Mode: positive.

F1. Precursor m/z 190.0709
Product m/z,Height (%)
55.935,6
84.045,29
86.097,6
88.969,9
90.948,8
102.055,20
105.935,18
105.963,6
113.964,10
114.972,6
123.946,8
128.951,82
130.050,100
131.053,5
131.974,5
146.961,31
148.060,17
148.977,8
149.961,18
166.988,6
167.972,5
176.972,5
Likely formula C7H11NO5 ([M+H]+, ion C7H12NO5+). Estimated probability 0.99. RT 22 s.
Peaks: 148.060 = C5H10NO4+ (loss of C2H2O) | 130.050 = C5H8NO3+ (loss of C2H4O2) | 102.055 = C4H8NO2+ (loss of C3H4O3) | 84.045 = C4H6NO+ (loss of C3H6O4)
Chance of each structure for C7H11NO5 [M+H]+: N-acetyl-dl-glutamic acid, CC(=O)NC(CCC(=O)O)C(=O)O 0.14 | other 0.86

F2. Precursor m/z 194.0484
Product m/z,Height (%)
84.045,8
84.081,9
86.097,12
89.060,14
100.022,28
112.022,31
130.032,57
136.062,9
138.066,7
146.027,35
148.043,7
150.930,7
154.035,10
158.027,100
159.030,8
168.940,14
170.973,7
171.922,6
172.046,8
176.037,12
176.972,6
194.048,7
Likely formula C6H11NO4S ([M+H]+, ion C6H12NO4S+). Likely class: Carboxylic acids and derivatives. Estimated probability 0.95. RT 19 s.
Peaks: 194.048 = C6H12NO4S+ (precursor) | 176.037 = C6H10NO3S+ (loss of H2O) | 158.027 = C6H8NO2S+ (loss of 2 H2O) | 148.043 = C5H10NO2S+ (loss of CH2O2) | 146.027 = C5H8NO2S+ (loss of CH4O2) | 136.062 = C4H10NO4+ (loss of C2H2S) | 130.032 = C5H8NOS+ (loss of CH2O2 + H2O) | 112.022 = C5H6NS+ (loss of CH6O4) | 100.022 = C4H6NS+ (loss of C2H6O4) | 89.060 = C4H9O2+ (loss of C2H3NO2S) | 86.097 = C5H12N+ (loss of CO4S) | 84.081 = C5H10N+ (loss of CH2O4S) | 84.045 = C4H6NO+ (loss of C2H6O3S)
Chance of each structure for C6H11NO4S [M+H]+: 2-(1,2-dihydroxyethyl)-1,3-thiazolidine-4-carboxylic acid, O=C(O)C1CSC(C(O)CO)N1 0.10 | other 0.90

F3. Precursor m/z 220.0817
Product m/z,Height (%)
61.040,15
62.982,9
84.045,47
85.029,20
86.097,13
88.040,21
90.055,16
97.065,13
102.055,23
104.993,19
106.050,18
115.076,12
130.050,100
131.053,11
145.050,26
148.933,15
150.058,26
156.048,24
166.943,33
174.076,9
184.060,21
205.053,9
Likely formula C8H13NO6 ([M+H]+, ion C8H14NO6+). Likely class: Carboxylic acids and derivatives. Estimated probability 0.95. RT 23 s.
Peaks: 184.060 = C8H10NO4+ (loss of 2 H2O) | 174.076 = C7H12NO4+ (loss of CH2O2) | 145.050 = C6H9O4+ (loss of C2H5NO2) | 130.050 = C5H8NO3+ (loss of C3H6O3) | 115.076 = C6H11O2+ (loss of C2H3NO4) | 106.050 = C3H8NO3+ (loss of C5H6O3) | 102.055 = C4H8NO2+ (loss of C4H6O4) | 97.065 = C6H9O+ (loss of C2H5NO5) | 90.055 = C3H8NO2+ (loss of C5H6O4) | 88.040 = C3H6NO2+ (loss of C5H8O4) | 86.097 = C5H12N+ (loss of C3H2O6) | 85.029 = C4H5O2+ (loss of C4H9NO4) | 84.045 = C4H6NO+ (loss of C4H8O5)
Chance of each structure for C8H13NO6 [M+H]+: N-lactoylglutamic acid, CC(O)C(=O)NC(CCC(=O)O)C(=O)O 0.12 | other 0.88

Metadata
Organism: Homo sapiens
Mass spectrometer: Q Exactive
Study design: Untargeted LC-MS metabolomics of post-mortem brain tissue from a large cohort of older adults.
Sample: material: brain tissue
Data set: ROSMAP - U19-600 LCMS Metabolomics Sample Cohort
Tags: brain
MassIVE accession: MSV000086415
